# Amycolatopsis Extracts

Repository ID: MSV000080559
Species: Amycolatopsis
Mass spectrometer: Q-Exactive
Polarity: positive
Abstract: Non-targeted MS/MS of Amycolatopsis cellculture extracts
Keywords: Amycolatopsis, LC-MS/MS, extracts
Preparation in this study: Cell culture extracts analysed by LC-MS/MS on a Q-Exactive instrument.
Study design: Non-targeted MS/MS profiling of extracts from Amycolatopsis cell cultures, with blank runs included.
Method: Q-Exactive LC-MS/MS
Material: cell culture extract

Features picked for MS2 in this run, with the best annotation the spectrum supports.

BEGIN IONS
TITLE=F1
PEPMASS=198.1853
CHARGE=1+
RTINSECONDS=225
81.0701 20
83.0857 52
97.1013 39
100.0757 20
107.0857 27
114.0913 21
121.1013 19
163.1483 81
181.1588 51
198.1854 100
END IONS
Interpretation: The ion is C12H24NO+.
Peaks: m/z 198.1854 C12H24NO+ precursor; m/z 181.1588 C12H21O+ (NH3 lost); m/z 163.1483 C12H19+ (H2O + NH3 lost); m/z 121.1013 C9H13+ (C3H11NO lost); m/z 114.0913 C6H12NO+ (C6H12 lost); m/z 107.0857 C8H11+ (C4H13NO lost); m/z 100.0757 C5H10NO+ (C7H14 lost); m/z 97.1013 C7H13+; m/z 83.0857 C6H11+; m/z 81.0701 C6H9+

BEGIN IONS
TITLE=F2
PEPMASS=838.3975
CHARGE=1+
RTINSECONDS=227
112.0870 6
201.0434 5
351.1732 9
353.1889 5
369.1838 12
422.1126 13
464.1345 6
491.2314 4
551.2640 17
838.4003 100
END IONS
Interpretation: No annotation.

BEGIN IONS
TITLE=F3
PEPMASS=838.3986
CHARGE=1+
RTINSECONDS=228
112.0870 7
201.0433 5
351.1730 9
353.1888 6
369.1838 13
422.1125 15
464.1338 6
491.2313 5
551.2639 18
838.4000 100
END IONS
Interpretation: Unknown.

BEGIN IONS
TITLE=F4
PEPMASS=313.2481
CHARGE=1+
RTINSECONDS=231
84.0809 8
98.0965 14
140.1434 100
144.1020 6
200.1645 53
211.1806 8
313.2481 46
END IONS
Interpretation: The ion is C17H33N2O3+.
Peaks: m/z 313.2481 C17H33N2O3+ precursor; m/z 211.1806 C12H23N2O+; m/z 200.1645 C11H22NO2+; m/z 144.1020 C7H14NO2+; m/z 140.1434 C9H18N+; m/z 98.0965 C6H12N+; m/z 84.0809 C5H10N+

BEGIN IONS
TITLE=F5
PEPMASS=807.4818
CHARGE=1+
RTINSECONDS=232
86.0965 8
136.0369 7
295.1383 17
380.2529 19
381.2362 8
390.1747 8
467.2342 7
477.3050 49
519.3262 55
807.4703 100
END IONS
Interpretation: No annotation.

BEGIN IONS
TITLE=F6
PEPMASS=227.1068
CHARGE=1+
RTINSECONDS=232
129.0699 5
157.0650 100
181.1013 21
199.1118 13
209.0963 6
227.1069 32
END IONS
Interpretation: The ion is C15H15O2+.
Peaks: m/z 227.1069 C15H15O2+ precursor; m/z 209.0963 C15H13O+ (H2O lost); m/z 199.1118 C14H15O+ (CO lost); m/z 181.1013 C14H13+ (CH2O2 lost); m/z 157.0650 C11H9O+ (C4H6O lost); m/z 129.0699 C10H9+ (C5H6O2 lost)

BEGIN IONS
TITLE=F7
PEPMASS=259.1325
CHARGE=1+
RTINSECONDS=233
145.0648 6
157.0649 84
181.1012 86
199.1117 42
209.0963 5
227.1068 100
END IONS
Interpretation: The ion is C16H19O3+.
Peaks: m/z 227.1068 C15H15O2+ (CH4O lost); m/z 209.0963 C15H13O+ (CH6O2 lost); m/z 199.1117 C14H15O+ (C2H4O2 lost); m/z 181.1012 C14H13+ (C2H6O3 lost); m/z 157.0649 C11H9O+; m/z 145.0648 C10H9O+

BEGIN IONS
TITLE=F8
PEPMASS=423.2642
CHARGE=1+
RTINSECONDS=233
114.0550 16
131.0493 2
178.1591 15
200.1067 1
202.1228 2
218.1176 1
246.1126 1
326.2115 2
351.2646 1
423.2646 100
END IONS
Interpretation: The ion is C26H35N2O3+. Class: Carboxylic acids and derivatives.
Peaks: m/z 423.2646 C26H35N2O3+ precursor; m/z 326.2115 C21H28NO2+ (C5H7NO lost); m/z 246.1126 C14H16NO3+; m/z 218.1176 C13H16NO2+; m/z 202.1228 C13H16NO+; m/z 200.1067 C13H14NO+; m/z 178.1591 C12H20N+; m/z 131.0493 C9H7O+; m/z 114.0550 C5H8NO2+

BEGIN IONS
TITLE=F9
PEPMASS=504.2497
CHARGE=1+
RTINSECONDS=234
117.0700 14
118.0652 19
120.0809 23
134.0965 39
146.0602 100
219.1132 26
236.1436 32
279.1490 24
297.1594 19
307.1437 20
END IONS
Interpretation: Ion C29H34N3O5+, likely [M+H]+ of C29H33N3O5; structure open.
Peaks: m/z 307.1437 C19H19N2O2+; m/z 297.1594 C18H21N2O2+; m/z 279.1490 C18H19N2O+; m/z 236.1436 C17H18N+; m/z 219.1132 C12H15N2O2+; m/z 146.0602 C9H8NO+; m/z 134.0965 C9H12N+; m/z 120.0809 C8H10N+; m/z 118.0652 C8H8N+; m/z 117.0700 C9H9+

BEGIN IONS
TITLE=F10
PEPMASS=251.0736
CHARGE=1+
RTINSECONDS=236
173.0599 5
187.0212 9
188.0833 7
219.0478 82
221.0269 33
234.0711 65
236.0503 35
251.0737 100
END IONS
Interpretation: The ion is C13H15O3S+.
Peaks: m/z 251.0737 C13H15O3S+ precursor; m/z 236.0503 C12H12O3S+•; m/z 234.0711 C13H14O2S+•; m/z 221.0269 C11H9O3S+ (C2H6 lost); m/z 219.0478 C12H11O2S+ (CH4O lost); m/z 187.0212 C11H7OS+ (C2H8O2 lost); m/z 173.0599 C11H9O2+ (C2H6OS lost)

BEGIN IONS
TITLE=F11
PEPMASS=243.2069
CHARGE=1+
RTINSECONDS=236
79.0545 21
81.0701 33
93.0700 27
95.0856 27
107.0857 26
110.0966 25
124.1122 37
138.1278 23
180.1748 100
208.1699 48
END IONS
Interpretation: Ion C13H27N2O2+, likely [M+NH4]+ of C13H23NO2; structure open.
Candidates for C13H23NO2 [M+NH4]+, with the chance of each: 12-cyanododecanoic acid, N#CCCCCCCCCCCCC(=O)O 0.32; other 0.68
Peaks: m/z 208.1699 C13H22NO+ (H2O + NH3 lost); m/z 180.1748 C12H22N+ (CH5NO2 lost); m/z 138.1278 C9H16N+; m/z 124.1122 C8H14N+; m/z 110.0966 C7H12N+; m/z 107.0857 C8H11+; m/z 95.0856 C7H11+; m/z 93.0700 C7H9+; m/z 81.0701 C6H9+; m/z 79.0545 C6H7+

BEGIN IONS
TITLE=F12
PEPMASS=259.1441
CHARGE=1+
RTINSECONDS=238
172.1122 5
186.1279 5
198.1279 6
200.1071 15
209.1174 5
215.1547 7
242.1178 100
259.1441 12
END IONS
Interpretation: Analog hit: a known compound | O=C(O)CNCc1c[nH]c2ccccc12 | [M+H]+ | delta +54.0470 | +C4H6. Ion C15H19N2O2+, neutral C15H18N2O2. The link is tentative.
Peaks: m/z 259.1441 C15H19N2O2+ precursor; m/z 242.1178 C15H16NO2+ (NH3 lost); m/z 200.1071 C13H14NO+ (C2H5NO lost); m/z 198.1279 C14H16N+ (CH3NO2 lost); m/z 186.1279 C13H16N+ (C2H3NO2 lost); m/z 172.1122 C12H14N+ (C3H5NO2 lost)

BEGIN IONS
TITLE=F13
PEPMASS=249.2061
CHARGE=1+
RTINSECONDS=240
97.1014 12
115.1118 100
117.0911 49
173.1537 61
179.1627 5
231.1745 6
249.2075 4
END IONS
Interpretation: Ion C13H29O4+, likely [M+H]+ of C13H28O4; structure open.
Candidates for C13H28O4 [M+H]+, with the chance of each: Tri(propylene glycol) butyl ether, CCCCOCC(C)OCC(C)OCC(C)O 0.30; 2-[2-(2-butoxypropoxy)propoxy]propan-1-ol, CCCCOC(C)COC(C)COC(C)CO 0.08; 1-[1-(2-butoxypropoxy)propan-2-yloxy]propan-2-ol, CCCCOC(C)COCC(C)OCC(C)O 0.04; other 0.58
Peaks: m/z 249.2075 C13H29O4+ precursor; m/z 173.1537 C10H21O2+ (C3H8O2 lost); m/z 117.0911 C6H13O2+; m/z 115.1118 C7H15O+; m/z 97.1014 C7H13+

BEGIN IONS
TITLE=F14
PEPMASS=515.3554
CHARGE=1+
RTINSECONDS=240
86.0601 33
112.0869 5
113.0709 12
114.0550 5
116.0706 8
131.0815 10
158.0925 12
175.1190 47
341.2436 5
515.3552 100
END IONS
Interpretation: Ion C24H47N6O6+, likely [M+H]+ of C24H46N6O6; structure open.
Peaks: m/z 515.3552 C24H47N6O6+ precursor; m/z 341.2436 C18H33N2O4+; m/z 175.1190 C6H15N4O2+; m/z 158.0925 C6H12N3O2+; m/z 131.0815 C5H11N2O2+; m/z 116.0706 C5H10NO2+; m/z 114.0550 C5H8NO2+; m/z 113.0709 C5H9N2O+; m/z 112.0869 C5H10N3+; m/z 86.0601 C4H8NO+

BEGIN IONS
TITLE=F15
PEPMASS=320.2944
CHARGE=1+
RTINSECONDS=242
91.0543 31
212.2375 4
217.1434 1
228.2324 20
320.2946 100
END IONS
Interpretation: Ion C21H38NO+, likely [M]+ of C21H38NO; structure open.
Candidates for C21H38NO [M]+, with the chance of each: benzyl-(12-hydroxydodecyl)-dimethylazanium, C[N+](C)(CCCCCCCCCCCCO)Cc1ccccc1 0.48; benzyl-(2-hydroxydodecyl)-dimethylazanium, CCCCCCCCCCC(O)C[N+](C)(C)Cc1ccccc1 0.12; benzyl-(11-hydroxydodecyl)-dimethylazanium, CC(O)CCCCCCCCCC[N+](C)(C)Cc1ccccc1 0.10; other 0.30
Peaks: m/z 320.2946 C21H38NO+ precursor; m/z 228.2324 C14H30NO+ (C7H8 lost); m/z 212.2375 C14H30N+; m/z 91.0543 C7H7+

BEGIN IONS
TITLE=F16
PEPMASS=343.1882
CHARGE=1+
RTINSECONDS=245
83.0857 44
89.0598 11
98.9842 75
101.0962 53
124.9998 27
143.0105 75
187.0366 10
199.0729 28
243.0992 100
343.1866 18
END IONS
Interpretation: Ion C14H32O7P+, likely [M+H]+ of C14H31O7P; structure open.
Candidates for C14H31O7P [M+H]+, with the chance of each: bis(2-butoxyethyl) 2-hydroxyethyl phosphate, CCCCOCCOP(=O)(OCCO)OCCOCCCC 0.59; CCCCOCCOCCOP(=O)(O)OCCOCCCC (in silico) 0.05; other 0.36
Peaks: m/z 343.1866 C14H32O7P+ precursor; m/z 243.0992 C8H20O6P+; m/z 199.0729 C6H16O5P+; m/z 187.0366 C4H12O6P+; m/z 143.0105 C2H8O5P+; m/z 124.9998 C2H6O4P+; m/z 101.0962 C6H13O+; m/z 98.9842 H4O4P+; m/z 89.0598 C4H9O2+; m/z 83.0857 C6H11+

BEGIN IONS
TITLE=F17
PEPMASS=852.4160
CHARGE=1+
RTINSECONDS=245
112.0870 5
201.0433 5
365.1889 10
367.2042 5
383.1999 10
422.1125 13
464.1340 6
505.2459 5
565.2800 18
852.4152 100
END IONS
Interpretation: Unassigned.

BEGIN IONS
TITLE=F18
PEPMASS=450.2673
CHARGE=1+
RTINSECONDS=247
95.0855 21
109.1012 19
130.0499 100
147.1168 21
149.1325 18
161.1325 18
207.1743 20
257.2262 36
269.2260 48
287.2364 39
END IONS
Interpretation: The ion is C25H40NO4S+.
Peaks: m/z 287.2364 C20H31O+; m/z 269.2260 C20H29+; m/z 257.2262 C19H29+; m/z 207.1743 C14H23O+; m/z 161.1325 C12H17+; m/z 149.1325 C11H17+; m/z 147.1168 C11H15+; m/z 130.0499 C5H8NO3+; m/z 109.1012 C8H13+; m/z 95.0855 C7H11+

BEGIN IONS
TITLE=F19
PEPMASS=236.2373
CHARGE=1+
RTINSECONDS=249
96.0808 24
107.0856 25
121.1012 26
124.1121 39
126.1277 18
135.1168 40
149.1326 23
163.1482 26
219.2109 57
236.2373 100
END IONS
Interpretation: The ion is C16H30N+.
Peaks: m/z 236.2373 C16H30N+ precursor; m/z 219.2109 C16H27+ (NH3 lost); m/z 163.1482 C12H19+ (C4H11N lost); m/z 149.1326 C11H17+ (C5H13N lost); m/z 135.1168 C10H15+; m/z 126.1277 C8H16N+; m/z 124.1121 C8H14N+; m/z 121.1012 C9H13+; m/z 107.0856 C8H11+; m/z 96.0808 C6H10N+

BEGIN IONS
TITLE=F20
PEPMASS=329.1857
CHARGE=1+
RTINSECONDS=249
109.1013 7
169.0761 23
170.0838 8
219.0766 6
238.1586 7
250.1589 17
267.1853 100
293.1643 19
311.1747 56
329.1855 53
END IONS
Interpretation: Ion C19H25N2O3+, likely [M+H]+ of C19H24N2O3; structure open.
Peaks: m/z 329.1855 C19H25N2O3+ precursor; m/z 311.1747 C19H23N2O2+ (H2O lost); m/z 293.1643 C19H21N2O+ (2 H2O lost); m/z 267.1853 C18H23N2+ (CH2O3 lost); m/z 250.1589 C18H20N+ (CH5NO3 lost); m/z 238.1586 C17H20N+ (C2H5NO3 lost); m/z 219.0766 C11H11N2O3+; m/z 169.0761 C11H9N2+; m/z 109.1013 C8H13+

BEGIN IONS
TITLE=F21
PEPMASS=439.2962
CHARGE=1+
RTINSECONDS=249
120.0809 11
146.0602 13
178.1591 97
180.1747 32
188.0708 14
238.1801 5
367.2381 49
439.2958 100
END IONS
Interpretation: The ion is C27H39N2O3+.
Peaks: m/z 439.2958 C27H39N2O3+ precursor; m/z 367.2381 C23H31N2O2+ (C4H8O lost); m/z 238.1801 C14H24NO2+; m/z 188.0708 C11H10NO2+; m/z 180.1747 C12H22N+; m/z 178.1591 C12H20N+; m/z 146.0602 C9H8NO+; m/z 120.0809 C8H10N+

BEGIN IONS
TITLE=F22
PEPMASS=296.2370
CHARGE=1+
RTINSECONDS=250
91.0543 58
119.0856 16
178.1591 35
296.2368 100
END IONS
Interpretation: Ion C21H30N+, likely [M+H]+ of C21H29N; structure open.
Candidates for C21H29N [M+H]+, with the chance of each: CC(Cc1ccccc1)N(C)CCCCCc1ccccc1 0.11; 3-phenyl-N-(3-phenylpropyl)-N-propylpropan-1-amine, CCCN(CCCc1ccccc1)CCCc1ccccc1 0.05; 6-phenyl-N-(1-phenylpropan-2-yl)hexan-1-amine, CC(Cc1ccccc1)NCCCCCCc1ccccc1 0.03; other 0.81
Peaks: m/z 296.2368 C21H30N+ precursor; m/z 178.1591 C12H20N+; m/z 119.0856 C9H11+; m/z 91.0543 C7H7+

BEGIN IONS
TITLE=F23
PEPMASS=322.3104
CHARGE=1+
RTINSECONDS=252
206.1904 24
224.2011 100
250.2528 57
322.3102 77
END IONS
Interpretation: The ion is C21H40NO+.
Peaks: m/z 322.3102 C21H40NO+ precursor; m/z 250.2528 C17H32N+ (C4H8O lost); m/z 224.2011 C14H26NO+ (C7H14 lost); m/z 206.1904 C14H24N+

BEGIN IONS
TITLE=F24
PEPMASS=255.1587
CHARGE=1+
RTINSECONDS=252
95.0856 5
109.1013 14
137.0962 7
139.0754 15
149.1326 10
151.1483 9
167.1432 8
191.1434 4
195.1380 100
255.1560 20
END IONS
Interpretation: The ion is C14H23O4+.
Peaks: m/z 195.1380 C12H19O2+ (C2H4O2 lost); m/z 191.1434 C13H19O+ (CH2O2 + H2O lost); m/z 167.1432 C11H19O+ (C3H4O3 lost); m/z 151.1483 C11H19+; m/z 149.1326 C11H17+; m/z 139.0754 C8H11O2+; m/z 137.0962 C9H13O+; m/z 109.1013 C8H13+; m/z 95.0856 C7H11+

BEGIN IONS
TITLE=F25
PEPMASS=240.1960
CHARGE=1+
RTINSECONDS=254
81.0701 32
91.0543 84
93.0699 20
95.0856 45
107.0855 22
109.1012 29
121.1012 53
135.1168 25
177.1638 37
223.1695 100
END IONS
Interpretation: The ion is C14H26NO2+.
Peaks: m/z 223.1695 C14H23O2+ (NH3 lost); m/z 177.1638 C13H21+ (CH5NO2 lost); m/z 135.1168 C10H15+; m/z 121.1012 C9H13+; m/z 109.1012 C8H13+; m/z 107.0855 C8H11+; m/z 95.0856 C7H11+; m/z 93.0699 C7H9+; m/z 91.0543 C7H7+; m/z 81.0701 C6H9+

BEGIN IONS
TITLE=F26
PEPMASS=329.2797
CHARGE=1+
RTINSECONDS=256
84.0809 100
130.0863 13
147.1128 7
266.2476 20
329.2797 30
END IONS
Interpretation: Putatively Lauroyl Lysine (C18H36N2O3, [M+H]+): CCCCCCCCCCCC(=O)NCCCCC(N)C(=O)O The spectrum does not place double bonds or branches.
Peaks: m/z 329.2797 C18H37N2O3+ precursor; m/z 266.2476 C17H32NO+ (CH5NO2 lost); m/z 147.1128 C6H15N2O2+; m/z 130.0863 C6H12NO2+; m/z 84.0809 C5H10N+

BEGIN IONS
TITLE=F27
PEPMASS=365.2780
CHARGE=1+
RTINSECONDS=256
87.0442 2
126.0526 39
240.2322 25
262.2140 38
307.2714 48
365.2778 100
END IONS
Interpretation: Lauramidopropyl betaine, CCCCCCCCCCCC(=O)NCCC[N+](C)(C)CC(=O)[O-] or a close isomer (C19H38N2O3, [M+Na]+).
Candidates for C19H38N2O3 [M+Na]+, with the chance of each: Lauramidopropyl betaine, CCCCCCCCCCCC(=O)NCCC[N+](C)(C)CC(=O)[O-] 0.94; other 0.06
Peaks: m/z 365.2778 C19H38N2NaO3+ precursor; m/z 307.2714 C17H36N2NaO+ (C2H2O2 lost); m/z 262.2140 C15H29NNaO+; m/z 240.2322 C15H30NO+; m/z 126.0526 C4H9NNaO2+; m/z 87.0442 C4H7O2+

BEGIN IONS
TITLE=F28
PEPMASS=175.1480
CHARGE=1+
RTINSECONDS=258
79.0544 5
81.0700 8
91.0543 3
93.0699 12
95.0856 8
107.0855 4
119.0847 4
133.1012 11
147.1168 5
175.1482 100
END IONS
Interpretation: The ion is C13H19+.
Peaks: m/z 175.1482 C13H19+ precursor; m/z 147.1168 C11H15+ (C2H4 lost); m/z 133.1012 C10H13+ (C3H6 lost); m/z 119.0847 C9H11+ (C4H8 lost); m/z 107.0855 C8H11+ (C5H8 lost); m/z 95.0856 C7H11+ (C6H8 lost); m/z 93.0699 C7H9+ (C6H10 lost); m/z 91.0543 C7H7+ (C6H12 lost); m/z 81.0700 C6H9+ (C7H10 lost); m/z 79.0544 C6H7+ (C7H12 lost)

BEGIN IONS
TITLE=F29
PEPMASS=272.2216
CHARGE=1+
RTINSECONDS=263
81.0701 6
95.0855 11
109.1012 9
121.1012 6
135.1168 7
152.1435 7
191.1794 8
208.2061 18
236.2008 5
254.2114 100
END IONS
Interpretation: Ion C15H30NO3+, likely [M+H]+ of C15H29NO3; structure open.
Candidates for C15H29NO3 [M+H]+, with the chance of each: 15-amino-15-oxopentadecanoic acid, NC(=O)CCCCCCCCCCCCCC(=O)O (in silico) 0.16; other 0.84
Peaks: m/z 254.2114 C15H28NO2+ (H2O lost); m/z 236.2008 C15H26NO+ (2 H2O lost); m/z 208.2061 C14H26N+ (CH2O2 + H2O lost); m/z 191.1794 C14H23+ (CH7NO3 lost); m/z 152.1435 C10H18N+; m/z 135.1168 C10H15+; m/z 121.1012 C9H13+; m/z 109.1012 C8H13+; m/z 95.0855 C7H11+; m/z 81.0701 C6H9+

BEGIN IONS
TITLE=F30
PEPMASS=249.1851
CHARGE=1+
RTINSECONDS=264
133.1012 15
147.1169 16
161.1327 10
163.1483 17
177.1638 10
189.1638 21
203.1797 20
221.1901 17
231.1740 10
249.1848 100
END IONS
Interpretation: The ion is C16H25O2+.
Peaks: m/z 249.1848 C16H25O2+ precursor; m/z 231.1740 C16H23O+ (H2O lost); m/z 221.1901 C15H25O+ (CO lost); m/z 203.1797 C15H23+ (CH2O2 lost); m/z 189.1638 C14H21+ (C2H4O2 lost); m/z 177.1638 C13H21+ (C3H4O2 lost); m/z 163.1483 C12H19+ (C4H6O2 lost); m/z 161.1327 C12H17+ (C4H8O2 lost); m/z 147.1169 C11H15+; m/z 133.1012 C10H13+

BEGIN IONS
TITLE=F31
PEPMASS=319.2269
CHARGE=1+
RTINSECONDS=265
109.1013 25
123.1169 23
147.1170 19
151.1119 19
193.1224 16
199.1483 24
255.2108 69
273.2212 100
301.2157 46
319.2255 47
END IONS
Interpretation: Ion C20H31O3+, likely [M+H]+ of C20H30O3; structure open. Class: Prenol lipids.
Candidates, with the chance of each: Isosteviol, CC12CCC3C(CCC4C(C)(C(=O)O)CCCC34C)(CC1=O)C2 as [M+H]+ 0.12; Steviol, C=C1CC23CCC4C(C)(C(=O)O)CCCC4(C)C2CCC1(O)C3 as [M+H]+ 0.09; C=C1CCC2C(C)(C(=O)O)CCCC2(C)C1CCC(=CCO)CO as [M+H-H2O]+ 0.07; CC(C)C1=CC2(O)CCC3C(C)(C)CCCC34C(=O)OC24CC1 as [M+H]+ 0.05; other 0.67
Peaks: m/z 319.2255 C20H31O3+ precursor; m/z 301.2157 C20H29O2+ (H2O lost); m/z 273.2212 C19H29O+ (CH2O2 lost); m/z 255.2108 C19H27+ (CH2O2 + H2O lost); m/z 199.1483 C15H19+; m/z 193.1224 C12H17O2+; m/z 151.1119 C10H15O+; m/z 147.1170 C11H15+; m/z 123.1169 C9H15+; m/z 109.1013 C8H13+

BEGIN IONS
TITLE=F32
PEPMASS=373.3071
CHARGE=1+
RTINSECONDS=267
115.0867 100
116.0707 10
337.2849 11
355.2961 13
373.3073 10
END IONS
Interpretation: Ion C20H41N2O4+, likely [M+H]+ of C20H40N2O4; structure open.
Peaks: m/z 373.3073 C20H41N2O4+ precursor; m/z 355.2961 C20H39N2O3+ (H2O lost); m/z 337.2849 C20H37N2O2+ (2 H2O lost); m/z 116.0707 C5H10NO2+; m/z 115.0867 C5H11N2O+

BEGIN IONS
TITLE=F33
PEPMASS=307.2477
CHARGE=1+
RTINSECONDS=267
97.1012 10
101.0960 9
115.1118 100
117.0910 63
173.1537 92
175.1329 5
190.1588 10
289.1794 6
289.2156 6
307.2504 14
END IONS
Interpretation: Ion C16H35O5+, likely [M+H]+ of C16H34O5; structure open.
Peaks: m/z 307.2504 C16H35O5+ precursor; m/z 175.1329 C9H19O3+; m/z 173.1537 C10H21O2+; m/z 117.0910 C6H13O2+; m/z 115.1118 C7H15O+; m/z 101.0960 C6H13O+; m/z 97.1012 C7H13+

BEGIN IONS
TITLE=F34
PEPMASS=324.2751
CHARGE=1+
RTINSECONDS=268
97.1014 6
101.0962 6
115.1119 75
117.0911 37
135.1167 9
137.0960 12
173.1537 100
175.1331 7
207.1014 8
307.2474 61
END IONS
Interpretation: Ion C16H38NO5+, likely [M+NH4]+ of C16H34O5; structure open. Class: Organooxygen compounds.
Candidates for C16H34O5 [M+NH4]+, with the chance of each: CCCCOCC(C)OCC(C)OCC(C)OCC(C)O 0.45; 3-[3-[3-(3-butoxypropoxy)propoxy]propoxy]propan-1-ol, CCCCOCCCOCCCOCCCOCCCO 0.16; 2-[2-[2-(2-butoxypropoxy)propoxy]propoxy]propan-1-ol, CCCCOC(C)COC(C)COC(C)COC(C)CO 0.04; other 0.35
Peaks: m/z 307.2474 C16H35O5+ (NH3 lost); m/z 175.1331 C9H19O3+; m/z 173.1537 C10H21O2+; m/z 137.0960 C9H13O+; m/z 135.1167 C10H15+; m/z 117.0911 C6H13O2+; m/z 115.1119 C7H15O+; m/z 101.0962 C6H13O+; m/z 97.1014 C7H13+

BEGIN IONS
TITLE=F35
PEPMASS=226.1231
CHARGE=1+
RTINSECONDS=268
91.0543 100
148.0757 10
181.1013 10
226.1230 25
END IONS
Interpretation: The ion is C15H16NO+.
Peaks: m/z 226.1230 C15H16NO+ precursor; m/z 181.1013 C14H13+ (CH3NO lost); m/z 148.0757 C9H10NO+ (C6H6 lost); m/z 91.0543 C7H7+

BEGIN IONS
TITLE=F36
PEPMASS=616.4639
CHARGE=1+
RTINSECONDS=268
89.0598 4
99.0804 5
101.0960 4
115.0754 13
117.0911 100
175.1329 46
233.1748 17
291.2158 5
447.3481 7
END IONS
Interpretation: PPG (10), CC(O)COC(C)COC(C)COC(C)COC(C)COC(C)COC(C)COC(C)COC(C)COC(C)CO or a close isomer (C30H62O11, [M+NH4]+). Class: Organooxygen compounds.
Candidates for C30H62O11 [M+NH4]+, with the chance of each: PPG (10), CC(O)COC(C)COC(C)COC(C)COC(C)COC(C)COC(C)COC(C)COC(C)COC(C)CO 0.48; CC(O)COC(C)COC(C)COC(C)COC(C)COCC(C)OCC(C)OCC(C)OCC(C)OCC(C)O 0.10; other 0.42
Peaks: m/z 291.2158 C15H31O5+; m/z 233.1748 C12H25O4+; m/z 175.1329 C9H19O3+; m/z 117.0911 C6H13O2+; m/z 115.0754 C6H11O2+; m/z 101.0960 C6H13O+; m/z 99.0804 C6H11O+; m/z 89.0598 C4H9O2+

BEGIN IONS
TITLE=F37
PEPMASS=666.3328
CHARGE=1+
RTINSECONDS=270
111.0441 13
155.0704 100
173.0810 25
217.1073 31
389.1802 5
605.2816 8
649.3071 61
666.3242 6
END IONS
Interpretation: Ion C30H52NO15+, likely [M+NH4]+ of C30H48O15; structure open.
Candidates for C30H48O15 [M+NH4]+, with the chance of each: O=C1CCCCC(=O)OCCOCCOC(=O)CCCCC(=O)OCCOCCOC(=O)CCCCC(=O)OCCOCCO1 (in silico) 0.21; other 0.79
Peaks: m/z 649.3071 C30H49O15+ (NH3 lost); m/z 605.2816 C28H45O14+ (C2H7NO lost); m/z 389.1802 C18H29O9+; m/z 217.1073 C10H17O5+; m/z 173.0810 C8H13O4+; m/z 155.0704 C8H11O3+; m/z 111.0441 C6H7O2+

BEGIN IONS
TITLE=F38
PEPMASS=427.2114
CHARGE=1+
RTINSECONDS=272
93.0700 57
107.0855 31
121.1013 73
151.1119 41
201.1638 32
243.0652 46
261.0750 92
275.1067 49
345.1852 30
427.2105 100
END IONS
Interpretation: Best ion formula, uncertain: C25H31O6+.
Peaks: m/z 427.2105 C25H31O6+ precursor; m/z 345.1852 C24H25O2+ (CH6O4 lost); m/z 261.0750 C14H13O5+; m/z 243.0652 C14H11O4+; m/z 201.1638 C15H21+; m/z 151.1119 C10H15O+; m/z 121.1013 C9H13+; m/z 107.0855 C8H11+; m/z 93.0700 C7H9+
